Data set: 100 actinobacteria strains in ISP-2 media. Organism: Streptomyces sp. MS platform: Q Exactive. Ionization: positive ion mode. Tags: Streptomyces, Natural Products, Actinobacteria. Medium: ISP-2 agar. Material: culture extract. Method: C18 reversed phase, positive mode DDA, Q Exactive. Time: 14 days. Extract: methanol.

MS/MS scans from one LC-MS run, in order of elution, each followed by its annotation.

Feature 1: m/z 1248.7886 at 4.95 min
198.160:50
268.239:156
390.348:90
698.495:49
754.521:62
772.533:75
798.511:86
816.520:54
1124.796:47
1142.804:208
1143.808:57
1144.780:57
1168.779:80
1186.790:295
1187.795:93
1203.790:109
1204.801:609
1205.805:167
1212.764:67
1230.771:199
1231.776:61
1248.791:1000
Not annotated.

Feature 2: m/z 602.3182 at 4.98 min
120.081:40 C8H10N+
153.066:24
159.113:507 C7H15N2O2+
166.086:171 C9H12NO2+
187.108:493 C8H15N2O3+
206.118:114 C12H16NO2+
216.102:108 C13H14NO2+
234.112:198 C13H16NO3+
259.108:40
265.155:119 C14H21N2O3+
285.123:1000 C16H17N2O3+
286.127:89
303.134:546 C16H19N2O4+
304.137:50
321.144:39
352.187:45 C17H26N3O5+
356.197:169 C20H26N3O3+
374.207:132 C20H28N3O4+
384.192:84 C21H26N3O4+
392.218:24
402.202:305 C21H28N3O5+
403.206:42
Ion C30H44N5O8+, likely [M+NH4]+ of C30H40N4O8; structure open. Class: Carboxylic acids and derivatives. This ion alone may not settle the call. (p = 0.92)

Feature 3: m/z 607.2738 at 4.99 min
317.111:11
343.127:18 C16H20N2NaO5+
361.137:59 C16H22N2NaO6+
370.174:7
374.169:15 C17H25N3NaO5+
390.348:11
414.200:74 C20H29N3NaO5+
415.203:8
416.179:33 C19H27N3NaO6+
442.195:37 C21H29N3NaO6+
460.206:329 C21H31N3NaO7+
461.209:37
563.248:73 C28H36N4NaO7+ (C2H4O lost)
564.251:13
589.264:60 C30H38N4NaO7+ (H2O lost)
590.266:10
607.274:1000 C30H40N4NaO8+ precursor
Ion C30H40N4NaO8+, likely [M+Na]+ of C30H40N4O8; structure open. Class: Carboxylic acids and derivatives. (p = 0.98)

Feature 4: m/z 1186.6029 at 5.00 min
159.113:212 C7H15N2O2+
166.086:96 C9H12NO2+
187.108:397 C8H15N2O3+
206.118:33
216.102:34
234.113:127 C13H16NO3+
265.155:133 C14H21N2O3+
285.124:521 C16H17N2O3+
286.127:28
303.134:362 C16H19N2O4+
321.145:62 C16H21N2O5+
352.187:196 C17H26N3O5+
356.197:64 C20H26N3O3+
374.208:219 C20H28N3O4+
384.192:95 C21H26N3O4+
392.218:59 C20H30N3O5+
402.203:1000 C21H28N3O5+
403.206:77
420.213:143 C21H30N3O6+
523.255:25
549.271:36
567.282:21
Ion C60H84N9O16+, likely [2M+NH4]+ of C30H40N4O8; structure open. Class: Carboxylic acids and derivatives. This ion alone may not settle the call. (p = 0.92)

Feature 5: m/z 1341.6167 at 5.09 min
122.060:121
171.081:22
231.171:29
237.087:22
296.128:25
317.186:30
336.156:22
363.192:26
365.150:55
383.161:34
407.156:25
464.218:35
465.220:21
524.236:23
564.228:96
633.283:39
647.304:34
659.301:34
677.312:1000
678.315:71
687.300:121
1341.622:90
Unknown.

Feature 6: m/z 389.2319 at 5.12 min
115.039:322 C5H7O3+
121.065:275 C8H9O+
121.101:188 C9H13+
125.060:800 C7H9O2+
147.117:197 C11H15+
167.070:689 C9H11O3+
171.117:195 C13H15+
185.133:240 C14H17+
201.164:202 C15H21+
215.143:214 C15H19O+
233.154:264 C15H21O2+
241.159:406 C17H21O+
257.190:193 C18H25O+
259.169:886 C17H23O2+
311.201:246 C21H27O2+ (C2H6O3 lost)
315.196:421 C20H27O3+ (C3H6O2 lost)
325.217:292 C22H29O2+ (CH2O2 + H2O lost)
329.211:416 C21H29O3+ (C2H4O2 lost)
343.227:379 C22H31O3+ (CH2O2 lost)
353.211:466 C23H29O3+ (2 H2O lost)
371.222:1000 C23H31O4+ (H2O lost)
389.232:742 C23H33O5+ precursor
Composition C23H33O5+; not identified further. (p = 0.98)

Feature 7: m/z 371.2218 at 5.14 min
121.065:191 C8H9O+
125.060:515 C7H9O2+
173.096:98 C12H13O+
187.111:119 C13H15O+
187.148:98 C14H19+
199.112:105 C14H15O+
213.164:117 C16H21+
215.144:210 C15H19O+
223.148:117 C17H19+
229.159:121 C16H21O+
233.154:113 C15H21O2+
241.159:521 C17H21O+
257.190:98 C18H25O+
259.169:203 C17H23O2+
297.185:152 C20H25O2+ (C3H6O2 lost)
307.206:95 C22H27O+ (CH2O2 + H2O lost)
311.201:213 C21H27O2+ (C2H4O2 lost)
325.216:298 C22H29O2+ (CH2O2 lost)
329.211:124 C21H29O3+ (C2H2O lost)
343.228:112
353.211:456 C23H29O3+ (H2O lost)
371.222:1000 C23H31O4+ precursor
Composition C23H31O4+; not identified further. (p = 0.99) Co-elutes with 6, which gives this ion as a fragment: possibly formed in the source.

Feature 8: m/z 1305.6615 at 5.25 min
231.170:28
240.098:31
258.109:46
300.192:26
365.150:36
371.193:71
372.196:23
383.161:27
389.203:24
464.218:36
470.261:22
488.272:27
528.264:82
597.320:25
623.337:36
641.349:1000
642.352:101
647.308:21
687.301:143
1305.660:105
No confident match or formula.

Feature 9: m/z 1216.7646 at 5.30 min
341.295:18
1111.748:18
1112.757:81 C59H106N3O16+
1113.761:18
1118.747:25
1130.769:19
1135.745:18
1136.758:70 C61H106N3O16+ (CH4O4 lost)
1137.756:22
1153.755:52
1154.766:244 C61H108N3O17+ (CH2O3 lost)
1155.771:71
1162.734:26
1171.767:177 C61H109N3O18+•
1172.777:806 C61H110N3O18+ (CO2 lost)
1173.780:234
1180.744:81 C62H106N3O18+ (2 H2O lost)
1181.748:22
1197.747:45
1198.755:205 C62H108N3O19+ (H2O lost)
1199.760:62
1216.767:1000 C62H110N3O20+ precursor
Ion C62H110N3O20+, likely [M+H]+ of C62H109N3O20; structure open. (p = 0.92).
Structure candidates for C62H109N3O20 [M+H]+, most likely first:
Malolactomycin C, CNC(=N)NCCCCCC=C(C)CC(C)C1OC(=O)C(C)C(O)C(C)=CCC(O)C(C)C(O)CC(O)C(C)C(O)CCC(C)C(O)CC2(O)OC(CC(OC(=O)CC(=O)O)CC(O)CC(O)CC(O)C(C)C(O)C=CC=CC1C)CC(O)C2O 0.46
CNC(=N)NCCCCCC=C(C)CC(C)C1OC(=O)C(C)C(O)C(C)=CCC(O)C(C)C(O)CC(O)C(C)C(O)CCC(C)C(O)CC2(O)OC(CC(O)CC(OC(=O)CC(=O)O)CC(O)CC(O)C(C)C(O)C=CC=CC1C)CC(O)C2O (in silico) 0.04
not listed 0.50

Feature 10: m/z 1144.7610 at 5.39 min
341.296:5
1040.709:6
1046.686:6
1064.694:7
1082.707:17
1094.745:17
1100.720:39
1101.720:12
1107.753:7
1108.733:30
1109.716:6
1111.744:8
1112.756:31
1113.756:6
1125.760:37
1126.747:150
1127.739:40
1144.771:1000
Not annotated.

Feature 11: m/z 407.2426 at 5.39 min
107.086:72 C8H11+
109.065:125 C7H9O+
109.101:140 C8H13+
113.060:65 C6H9O2+
115.039:888 C5H7O3+
121.065:126 C8H9O+
123.080:85 C8H11O+
123.117:291 C9H15+
125.060:99 C7H9O2+
133.101:49 C10H13+
151.112:1000 C10H15O+
152.115:51
165.091:48 C10H13O2+
167.070:170 C9H11O3+
169.086:43 C9H13O3+
175.112:46 C12H15O+
191.070:69 C11H11O3+
203.107:85 C13H15O2+
207.102:50 C12H15O3+
209.081:93 C11H13O4+
221.117:89 C13H17O3+
371.222:65 C23H31O4+ (2 H2O lost)
Ion C23H35O6+, likely [M+H]+ of C23H34O6; structure open. (p = 0.85)

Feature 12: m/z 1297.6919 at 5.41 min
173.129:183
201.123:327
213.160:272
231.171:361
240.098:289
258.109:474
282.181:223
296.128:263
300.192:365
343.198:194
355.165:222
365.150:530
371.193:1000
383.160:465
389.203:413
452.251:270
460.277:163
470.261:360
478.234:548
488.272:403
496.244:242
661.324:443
No annotation.

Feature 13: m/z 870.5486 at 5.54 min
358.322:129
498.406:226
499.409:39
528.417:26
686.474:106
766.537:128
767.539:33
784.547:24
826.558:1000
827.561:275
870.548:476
No annotation.

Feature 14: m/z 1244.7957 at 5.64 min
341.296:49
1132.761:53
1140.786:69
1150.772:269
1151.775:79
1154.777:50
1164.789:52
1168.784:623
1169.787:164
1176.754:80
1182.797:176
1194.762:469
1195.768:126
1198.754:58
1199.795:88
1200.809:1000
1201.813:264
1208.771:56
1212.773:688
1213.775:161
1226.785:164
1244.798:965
No annotation.

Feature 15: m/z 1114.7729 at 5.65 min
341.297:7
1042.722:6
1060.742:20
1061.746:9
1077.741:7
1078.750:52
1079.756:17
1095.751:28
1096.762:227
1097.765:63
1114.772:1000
No annotation.

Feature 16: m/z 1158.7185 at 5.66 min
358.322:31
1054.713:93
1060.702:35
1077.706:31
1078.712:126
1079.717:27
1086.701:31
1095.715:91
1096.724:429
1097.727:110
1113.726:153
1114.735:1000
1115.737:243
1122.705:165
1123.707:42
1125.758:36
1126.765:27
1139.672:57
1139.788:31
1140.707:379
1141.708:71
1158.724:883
Not annotated.

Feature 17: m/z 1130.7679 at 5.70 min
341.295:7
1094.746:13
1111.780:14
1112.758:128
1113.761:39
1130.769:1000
Unassigned.

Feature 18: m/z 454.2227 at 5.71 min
107.086:275 C8H11+
131.086:84 C10H11+
152.034:104 C7H6NO3+
159.117:1000 C12H15+
169.101:157 C13H13+
172.088:455 C12H12O+•
187.112:876 C13H15O+
232.061:121 C12H10NO4+
282.113:78 C17H16NO3+
286.107:178 C16H16NO4+
288.123:77 C16H18NO4+
300.123:107 C17H18NO4+
314.102:97 C17H16NO5+
318.134:73 C17H20NO5+
328.118:79 C18H18NO5+
338.139:116 C20H20NO4+
358.180:71 C24H24NO2+ (C2H8O4 lost)
360.144:76 C19H22NO6+ (C7H10 lost)
376.191:199 C24H26NO3+ (C2H6O3 lost)
386.175:132 C25H24NO3+ (CH8O3 lost)
404.186:279 C25H26NO4+ (CH6O2 lost)
422.196:219 C25H28NO5+ (CH4O lost)
Composition C26H32NO6+; not identified further. (p = 0.94)

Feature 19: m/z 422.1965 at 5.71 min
107.086:217 C8H11+
109.065:92 C7H9O+
119.086:88 C9H11+
123.081:77 C8H11O+
147.081:119 C10H11O+
152.034:214 C7H6NO3+
154.050:94 C7H8NO3+
159.117:238 C12H15+
187.112:204 C13H15O+
260.092:173 C14H14NO4+
269.154:140 C18H21O2+
286.108:93 C16H16NO4+
288.123:126 C16H18NO4+
314.102:124 C17H16NO5+
328.118:104 C18H18NO5+ (C7H10 lost)
338.139:69 C20H20NO4+ (C5H8O lost)
376.191:235 C24H26NO3+ (CH2O2 lost)
386.175:169 C25H24NO3+ (2 H2O lost)
394.202:150 C24H28NO4+ (CO lost)
404.186:553 C25H26NO4+ (H2O lost)
405.192:73
422.197:1000 C25H28NO5+ precursor
Composition C25H28NO5+; not identified further. (p = 1.00) Possibly an in-source product of 18.

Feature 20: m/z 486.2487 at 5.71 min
107.086:195 C8H11+
109.065:145 C7H9O+
123.080:169 C8H11O+
131.086:136 C10H11+
147.080:116 C10H11O+
149.096:168 C10H13O+
152.034:514 C7H6NO3+
154.050:115 C7H8NO3+
159.081:173 C11H11O+
159.117:1000 C12H15+
172.088:243 C12H12O+•
175.112:129 C12H15O+
178.086:150 C10H12NO2+
187.112:793 C13H15O+
191.143:166 C13H19O+
192.102:210 C11H14NO2+
206.081:158 C11H12NO3+
219.138:243 C14H19O2+
220.097:111 C12H14NO3+
232.061:111 C12H10NO4+
404.186:182 C25H26NO4+ (C2H10O3 lost)
422.196:253 C25H28NO5+ (C2H8O2 lost)
Composition C27H36NO7+; not identified further. (p = 0.99)

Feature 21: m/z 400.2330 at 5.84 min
113.023:53 C5H5O3+
131.034:43 C5H7O4+
141.018:1000 C6H5O4+
142.022:38
151.112:228 C10H15O+
158.045:82 C6H8NO4+
159.029:121 C6H7O5+
163.112:56 C11H15O+
175.112:53 C12H15O+
194.066:146 C6H12NO6+
207.175:49 C14H23O+
219.174:31
231.175:47 C16H23O+
235.060:138
255.101:55
272.177:29
273.112:76
273.185:61 C18H25O2+
291.123:233
311.164:149 C20H23O3+ (H11NO4 lost)
329.175:47 C20H25O4+ (H9NO3 lost)
347.185:64 C20H27O5+ (2 H2O + NH3 lost)
Ion C20H34NO7+, likely [M+NH4]+ of C20H30O7; structure open. Class: Organooxygen compounds. (p = 0.99)

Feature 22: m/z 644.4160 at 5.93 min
109.101:176 C8H13+
121.101:179 C9H13+
128.071:201 C6H10NO2+
130.086:1000 C6H12NO2+
147.117:176 C11H15+
159.117:195 C12H15+
161.133:240 C12H17+
187.112:268 C13H15O+
197.096:173 C14H13O+
203.180:546 C15H23+
205.122:207 C13H17O2+
205.195:280 C15H25+
229.195:335 C17H25+
247.206:178 C17H27O+
250.144:185 C14H20NO3+
278.139:364 C15H20NO4+
306.134:244 C16H20NO5+
324.145:748 C16H22NO6+
336.181:276 C18H26NO5+
344.186:352 C20H26NO4+
362.196:186 C20H28NO5+
590.383:175 C37H52NO5+ (3 H2O lost)
Composition C37H58NO8+; not identified further. (p = 0.98)

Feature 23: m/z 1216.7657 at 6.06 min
358.322:38 C23H40N3+
790.593:19
1094.746:26
1112.756:81 C59H106N3O16+
1118.746:34
1130.767:22
1136.756:159 C61H106N3O16+ (CH4O4 lost)
1137.759:39
1153.758:26
1154.767:402 C61H108N3O17+ (CH2O3 lost)
1155.771:96
1162.735:25
1171.772:54
1172.778:875 C61H110N3O18+ (CO2 lost)
1173.781:219
1180.746:143 C62H106N3O18+ (2 H2O lost)
1181.749:38
1197.746:26
1198.757:367 C62H108N3O19+ (H2O lost)
1199.760:101
1216.768:1000 C62H110N3O20+ precursor
Ion C62H110N3O20+, likely [M+H]+ of C62H109N3O20; structure open. (p = 0.94).
Structure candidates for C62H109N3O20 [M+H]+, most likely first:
Malolactomycin C, CNC(=N)NCCCCCC=C(C)CC(C)C1OC(=O)C(C)C(O)C(C)=CCC(O)C(C)C(O)CC(O)C(C)C(O)CCC(C)C(O)CC2(O)OC(CC(OC(=O)CC(=O)O)CC(O)CC(O)CC(O)C(C)C(O)C=CC=CC1C)CC(O)C2O 0.46
CNC(=N)NCCCCCC=C(C)CC(C)C1OC(=O)C(C)C(O)C(C)=CCC(O)C(C)C(O)CC(O)C(C)C(O)CCC(C)C(O)CC2(O)OC(CC(O)CC(OC(=O)CC(=O)O)CC(O)CC(O)C(C)C(O)C=CC=CC1C)CC(O)C2O (in silico) 0.04
not listed 0.50

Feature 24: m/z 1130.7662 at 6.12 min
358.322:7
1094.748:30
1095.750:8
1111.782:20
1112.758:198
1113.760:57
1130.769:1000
Not annotated.

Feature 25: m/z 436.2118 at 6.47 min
107.086:167 C8H11+
147.080:71 C10H11O+
159.117:211 C12H15+
187.112:175 C13H15O+
269.153:69 C18H21O2+
282.112:111 C17H16NO3+
300.123:107 C17H18NO4+
302.139:135 C17H20NO4+
328.118:67 C18H18NO5+
330.134:66 C18H20NO5+
342.134:78 C19H20NO5+ (C7H10 lost)
352.154:72 C21H22NO4+ (C5H8O lost)
358.180:98 C24H24NO2+ (C2H6O3 lost)
376.191:381 C24H26NO3+ (C2H4O2 lost)
377.196:75
386.175:209 C25H24NO3+ (CH6O2 lost)
390.206:108 C25H28NO3+ (CH2O2 lost)
404.186:339 C25H26NO4+ (CH4O lost)
405.191:106
408.217:140 C25H30NO4+ (CO lost)
418.201:343 C26H28NO4+ (H2O lost)
436.212:1000 C26H30NO5+ precursor
Composition C26H30NO5+; not identified further. (p = 1.00)
